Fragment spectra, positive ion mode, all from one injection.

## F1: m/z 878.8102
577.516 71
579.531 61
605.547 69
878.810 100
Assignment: [M+NH4]+ of TG 52:1, C55H104O6 (rule-based lipid annotation). RT 10.9 min.
Annotated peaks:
878.810: precursor
605.547: C39H73O4+
579.531: C37H71O4+
577.516: C37H69O4+

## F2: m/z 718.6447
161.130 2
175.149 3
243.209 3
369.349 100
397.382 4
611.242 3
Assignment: Level 3: CE 22:4 | C49H80O2 | [M+NH4]+. The chain is known only by its carbons and double bonds. RT 10.9 min.
Annotated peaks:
397.382: C29H49+
369.349: C27H45+

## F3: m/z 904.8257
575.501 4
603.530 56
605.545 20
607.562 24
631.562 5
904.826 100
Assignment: [M+NH4]+ of TG 54:2, C57H106O6 (rule-based lipid annotation). Sum composition; the individual chains are not resolved. RT 10.9 min.
Annotated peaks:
904.826: precursor
631.562: C41H75O4+
607.562: C39H75O4+
605.545: C39H73O4+
603.530: C39H71O4+
575.501: C37H67O4+

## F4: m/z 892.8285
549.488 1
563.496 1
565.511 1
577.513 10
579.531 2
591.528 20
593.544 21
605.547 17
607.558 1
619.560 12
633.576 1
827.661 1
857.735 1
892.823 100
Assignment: Level 3: TG 53:1 | C56H106O6 | [M+NH4]+. RT 11.0 min.
Annotated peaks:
892.823: precursor
633.576: C41H77O4+
605.547: C39H73O4+
579.531: C37H71O4+

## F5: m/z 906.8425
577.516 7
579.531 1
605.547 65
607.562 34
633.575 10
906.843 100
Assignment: Level 3: TG 54:1 | C57H108O6 | [M+NH4]+. RT 11.1 min.
Annotated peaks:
906.843: precursor
607.562: C39H75O4+
605.547: C39H73O4+
577.516: C37H69O4+

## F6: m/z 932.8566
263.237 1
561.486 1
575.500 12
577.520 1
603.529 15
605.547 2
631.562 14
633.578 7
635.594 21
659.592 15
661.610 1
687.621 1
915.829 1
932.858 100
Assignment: triacylglycerol; TG 56:2; C59H110O6; [M+NH4]+. RT 11.2 min.
Annotated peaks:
932.858: precursor
661.610: C43H81O4+
659.592: C43H79O4+
635.594: C41H79O4+
633.578: C41H77O4+
631.562: C41H75O4+
605.547: C39H73O4+
577.520: C37H69O4+
575.500: C37H67O4+

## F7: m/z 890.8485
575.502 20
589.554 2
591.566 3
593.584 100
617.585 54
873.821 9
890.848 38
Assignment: Best ion formula, uncertain: C57H112NO5+. RT 11.3 min.
Annotated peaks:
890.848: precursor
873.821: C57H109O5+ (NH3 lost)
617.585: C41H77O3+
593.584: C39H77O3+

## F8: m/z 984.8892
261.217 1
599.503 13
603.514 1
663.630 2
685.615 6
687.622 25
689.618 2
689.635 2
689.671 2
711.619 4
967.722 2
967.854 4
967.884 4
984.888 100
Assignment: Level 3: TG 60:4 | C63H114O6 | [M+NH4]+. Sum composition; the individual chains are not resolved. RT 11.3 min.
Annotated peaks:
984.888: precursor
687.622: C45H83O4+
685.615: C45H81O4+
663.630: C43H83O4+
599.503: C39H67O4+

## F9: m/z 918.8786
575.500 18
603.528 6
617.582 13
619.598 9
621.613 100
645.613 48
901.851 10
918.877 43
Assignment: Best ion formula, uncertain: C59H116NO5+. RT 11.6 min.
Annotated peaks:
918.877: precursor
901.851: C59H113O5+ (NH3 lost)
645.613: C43H81O3+
621.613: C41H81O3+
619.598: C41H79O3+
617.582: C41H77O3+

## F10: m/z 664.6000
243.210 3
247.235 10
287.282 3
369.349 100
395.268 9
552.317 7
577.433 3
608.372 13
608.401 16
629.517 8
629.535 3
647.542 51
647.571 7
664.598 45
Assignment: Fragments are those of a cholesteryl ester. Mass fits CE 18:3, C45H74O2, as [M+NH4]+. RT 11.6 min.
Annotated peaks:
664.598: precursor
647.571: C45H75O2+ (NH3 lost)
369.349: C27H45+

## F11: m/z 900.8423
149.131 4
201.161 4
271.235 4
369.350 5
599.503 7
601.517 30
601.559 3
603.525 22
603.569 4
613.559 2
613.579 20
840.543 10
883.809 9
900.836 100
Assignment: Unknown. RT 11.6 min.

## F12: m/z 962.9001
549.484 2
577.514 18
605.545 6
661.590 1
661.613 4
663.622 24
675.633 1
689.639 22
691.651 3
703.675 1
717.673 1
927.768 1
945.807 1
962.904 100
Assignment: [M+NH4]+ of TG 58:1, C61H116O6 (rule-based lipid annotation). Only the total of carbons and double bonds is known. RT 11.7 min.
Annotated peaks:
962.904: precursor
717.673: C47H89O4+
689.639: C45H85O4+
675.633: C44H83O4+
661.613: C43H81O4+
577.514: C37H69O4+
549.484: C35H65O4+

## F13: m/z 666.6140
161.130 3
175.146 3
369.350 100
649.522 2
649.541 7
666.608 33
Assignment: [M+NH4]+ of CE 18:2, C45H76O2 (rule-based lipid annotation). RT 13.2 min.
Annotated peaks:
369.350: C27H45+

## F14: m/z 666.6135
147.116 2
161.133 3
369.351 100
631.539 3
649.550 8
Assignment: [M+NH4]+ of CE 18:2, C45H76O2 (rule-based lipid annotation). RT 13.6 min.
Annotated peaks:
369.351: C27H45+

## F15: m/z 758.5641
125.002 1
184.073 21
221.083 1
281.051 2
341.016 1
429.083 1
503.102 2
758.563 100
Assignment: Lipid: PC 34:2 (C42H80NO8P, [M+H]+). RT 17.0 min.
Annotated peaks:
758.563: precursor
184.073: C5H15NO4P+

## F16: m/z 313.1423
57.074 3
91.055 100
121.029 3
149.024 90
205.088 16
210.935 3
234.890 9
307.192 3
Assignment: Benzyl butyl phthalate, CCCCOC(=O)c1ccccc1C(=O)OCc1ccccc1 or a close isomer (C19H20O4, [M+H]+). Class: Benzene and substituted derivatives. Estimated probability 0.96. RT 18.0 min.
Annotated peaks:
149.024: C8H5O3+ (C11H16O lost)
91.055: C7H7+
Possible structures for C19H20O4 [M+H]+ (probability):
Benzyl butyl phthalate, CCCCOC(=O)c1ccccc1C(=O)OCc1ccccc1 0.42
none of these 0.58

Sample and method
Run type: pooled QC
Study: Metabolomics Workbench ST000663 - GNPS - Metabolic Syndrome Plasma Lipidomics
